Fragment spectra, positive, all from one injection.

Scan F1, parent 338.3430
95.0859 5
97.1016 10 C7H13+
100.0761 3
109.1016 4 C8H13+
111.1173 5 C8H15+
114.0919 5 C6H12NO+
128.1076 5 C7H14NO+
135.1175 5 C10H15+
142.1233 3 C8H16NO+ loss of C14H28
149.1333 4 C11H17+ loss of C11H27NO
163.1488 3 C12H19+ loss of C10H25NO
303.3060 14 C22H39+ loss of H2O + NH3
321.3168 15 C22H41O+ loss of NH3
338.3431 100 C22H44NO+ (precursor)
ID: FA 22:1 amide, C22H43NO, [M+H]+ (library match). Class: fatty acid amide. It comes off at 13.7 min.

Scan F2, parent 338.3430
95.0859 6
97.1015 11 C7H13+
109.1016 6 C8H13+
111.1172 7 C8H15+
114.0918 6 C6H12NO+
121.1016 4 C9H13+
123.1172 4 C9H15+
128.1076 6 C7H14NO+
135.1174 6 C10H15+
142.1232 5 C8H16NO+ loss of C14H28
149.1331 5 C11H17+ loss of C11H27NO
303.3058 17 C22H39+ loss of H2O + NH3
321.3165 19 C22H41O+ loss of NH3
338.3429 100 C22H44NO+ (precursor)
ID: C22H43NO, seen as [M+H]+: FA 22:1 amide. Double-bond position and branching are not determined. It comes off at 14.2 min.

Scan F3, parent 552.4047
104.1073 54 C5H14NO+
184.0741 100 C5H15NO4P+
258.1109 2
369.3364 2
534.3938 10 C28H57NO6P+ loss of H2O
552.4059 24 C28H59NO7P+ (precursor)
ID: lysophosphatidylcholine; LPC 20:0; C28H58NO7P; [M+H]+. It comes off at 11.2 min.

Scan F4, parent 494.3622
155.0111 5 C3H8O5P+
322.3214 3
322.3483 100 C22H44N+ loss of C3H9O6P
340.3589 39 C22H46NO+ loss of C3H7O5P
420.3250 11 C22H47NO4P+ loss of C3H6O2
476.3522 19 C25H51NO5P+ loss of H2O
494.3620 27 C25H53NO6P+ (precursor)
ID: Lipid LPE O-20:1 (C25H52NO6P, [M+H]+); chains and positions are not fixed. It comes off at 12.4 min.

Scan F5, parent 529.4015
104.1074 53 C5H14NO+
184.0741 100 C9H12O4+•
258.1110 3
346.3347 3
511.3907 9 C32H51N2O3+ loss of H2O
529.4019 27 C32H53N2O4+ (precursor)
ID: The ion is best explained as C32H53N2O4+. It comes off at 8.2 min.

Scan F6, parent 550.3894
104.1074 57 C5H14NO+
184.0741 100 C5H15NO4P+
258.1117 4 C8H21NO6P+
367.3224 3
532.3781 9 C28H55NO6P+ loss of H2O
550.3886 28 C28H57NO7P+ (precursor)
ID: Lipid: LPC 20:1 (C28H56NO7P, [M+H]+). It comes off at 9.4 min.

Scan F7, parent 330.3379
118.0654 3
129.1157 9
185.0202 3
187.1695 5 C11H23O2+ loss of C9H21N
198.0065 3
202.1436 4
207.1583 6
228.2129 3
254.0293 13
256.1884 11
258.1689 9
268.3019 100 C18H38N+ loss of C2H6O2
270.2072 7
302.0005 6
ID: The ion is C20H44NO2+. It comes off at 13.4 min.

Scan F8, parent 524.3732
104.1075 57 C5H14NO+
184.0743 100 C5H15NO4P+
258.1112 3
341.3065 3
506.3631 11 C26H53NO6P+ loss of H2O
524.3737 28 C26H55NO7P+ (precursor)
ID: [M+H]+ of LPC 18:0, C26H54NO7P (rule-based lipid annotation). It comes off at 9.2 min.

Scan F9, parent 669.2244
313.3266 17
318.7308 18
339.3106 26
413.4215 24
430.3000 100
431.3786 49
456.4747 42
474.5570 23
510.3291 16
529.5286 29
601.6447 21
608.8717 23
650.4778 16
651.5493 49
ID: Not annotated. It comes off at 10.3 min.

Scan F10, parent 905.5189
265.0093 4
283.0201 100 C6H13NaO9P+
286.9899 3
311.0186 2
415.2223 3
623.5071 16 C41H67O4+
645.4915 16 C43H65O4+
ID: Lipid PI 38:6 (C47H79O13P, [M+Na]+); chains and positions are not fixed. It comes off at 14.7 min.

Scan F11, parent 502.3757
104.1073 45
121.0654 55 C8H9O+
133.0865 100
147.0814 11 C10H11O+
165.0917 68 C10H13O2+
177.1133 36
209.1202 22 C15H15N+•
247.2066 42 C17H27O+
291.2334 71
357.9072 9
359.2094 41
443.2551 94
459.2513 21
485.3496 10 C27H49O7+ loss of NH3
ID: The ion is C27H52NO7+. It comes off at 8.3 min.

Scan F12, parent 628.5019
97.1015 8 C7H13+
111.1169 7 C8H15+
117.0915 8 C6H13O2+
133.0865 100 C6H13O3+
176.9888 4 CH5O10+
177.1127 28 C8H17O4+
240.1297 4
268.1866 4
314.6981 4
367.0469 4
466.9722 4
492.8130 4
525.2293 10
554.3069 4
ID: Likely formula C32H66O10 ([M+NH4]+, ion C32H70NO10+). It comes off at 8.6 min.
Structure candidates for C32H66O10 [M+NH4]+, most likely first: 48% CCCCCCCCCCCCCCOCCOCCOCCOCCOCCOCCOCCOCCOCCO; 52% not listed

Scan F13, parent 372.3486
98.0968 11 C6H12N+
116.1075 36 C6H14NO+
122.0817 3 C4H12NO3+
134.1182 49 C6H16NO2+
283.2640 2
297.2800 6 C19H37O2+ loss of C3H9NO
324.3267 6 C21H42NO+ loss of CH4O2
354.3381 32 C22H44NO2+ loss of H2O
372.3495 100 C22H46NO3+ (precursor)
ID: Likely formula C22H45NO3 ([M+H]+, ion C22H46NO3+). Class: Fatty Acyls. It comes off at 9.6 min.
Structure candidates for C22H45NO3 [M+H]+, most likely first: 47% N,N-bis(2-hydroxypropyl)hexadecanamide, CCCCCCCCCCCCCCCC(=O)N(CC(C)O)CC(C)O; 53% not listed

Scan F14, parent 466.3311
155.0113 3
294.3170 100 C20H40N+ loss of C3H9O6P
312.3277 40 C20H42NO+ loss of C3H7O5P
392.2943 12 C20H43NO4P+ loss of C3H6O2
448.3209 20 C23H47NO5P+ loss of H2O
466.3315 23 C23H49NO6P+ (precursor)
ID: Likely formula C23H48NO6P ([M+H]+, ion C23H49NO6P+). Class: Glycerophospholipids. It comes off at 10.4 min.

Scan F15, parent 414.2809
100.1125 20 C6H14N+
237.1285 16 C17H17O+ loss of C12H19N
315.1757 100 C23H23O+ loss of C6H13N
414.2809 5 C29H36NO+ (precursor)
ID: Likely formula C29H35NO ([M+H]+, ion C29H36NO+). Class: Benzene and substituted derivatives. It comes off at 9.5 min.

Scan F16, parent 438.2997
155.0112 4 C3H8O5P+
266.2856 100 C18H36N+ loss of C3H9O6P
284.2962 39 C18H38NO+ loss of C3H7O5P
364.2627 13 C18H39NO4P+ loss of C3H6O2
420.2893 18 C21H43NO5P+ loss of H2O
438.2998 24 C21H45NO6P+ (precursor)
ID: LPE O-16:1, C21H44NO6P, [M+H]+ (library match). It comes off at 8.6 min.

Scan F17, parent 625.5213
91.0545 31 C7H7+
93.0702 27 C7H9+
95.0858 60 C7H11+
97.1015 25 C7H13+
105.0702 25 C8H9+
109.1015 30 C8H13+
119.0859 36 C9H11+
121.1016 30 C9H13+
133.1017 23 C10H13+
135.1174 25 C10H15+
203.1801 26 C15H23+
265.2537 22 C18H33O+
339.2905 100 C21H39O3+
625.5210 64 C41H69O4+ (precursor)
ID: Likely formula C41H70O5 ([M+H-H2O]+, ion C41H69O4+). Class: Glycerolipids. It comes off at 15.3 min.

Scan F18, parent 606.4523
104.1075 54 C5H14NO+
115.1374 2
184.0742 100 C5H15NO4P+
258.1112 4
323.3139 2
378.6505 2
435.3896 2
437.4355 2
457.0447 2
468.9684 2
490.1081 2
531.6782 2
588.4434 6
606.4534 26 C32H65NO7P+ (precursor)
ID: lysophosphatidylcholine; LPC 24:1; C32H64NO7P; [M+H]+. It comes off at 13.6 min.

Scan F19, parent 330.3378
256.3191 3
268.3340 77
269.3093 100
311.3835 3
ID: The ion is C20H44NO2+. It comes off at 8.2 min.
Structure candidates, most likely first: 12% eicosanoate, CCCCCCCCCCCCCCCCCCCC(=O)O as [M+NH4]+; 3% ethyl-hexadecyl-bis(hydroxymethyl)azanium, CCCCCCCCCCCCCCCC[N+](CC)(CO)CO as [M]+; 85% not listed

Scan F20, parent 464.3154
155.0112 4 C3H8O5P+
292.3013 100 C20H38N+ loss of C3H9O6P
310.3119 42 C20H40NO+ loss of C3H7O5P
390.2784 13 C20H41NO4P+ loss of C3H6O2
446.3047 20 C23H45NO5P+ loss of H2O
464.3141 30 C23H47NO6P+ (precursor)
ID: Lipid LPE O-18:2 (C23H46NO6P, [M+H]+); chains and positions are not fixed. It comes off at 8.7 min.

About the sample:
Sample origin: Homo sapiens
Instrument: LTQ Orbitrap Velos
Time: 48 h
Material: cells
Treatment: viral protein S plasmid
Strain: HEK293T
Data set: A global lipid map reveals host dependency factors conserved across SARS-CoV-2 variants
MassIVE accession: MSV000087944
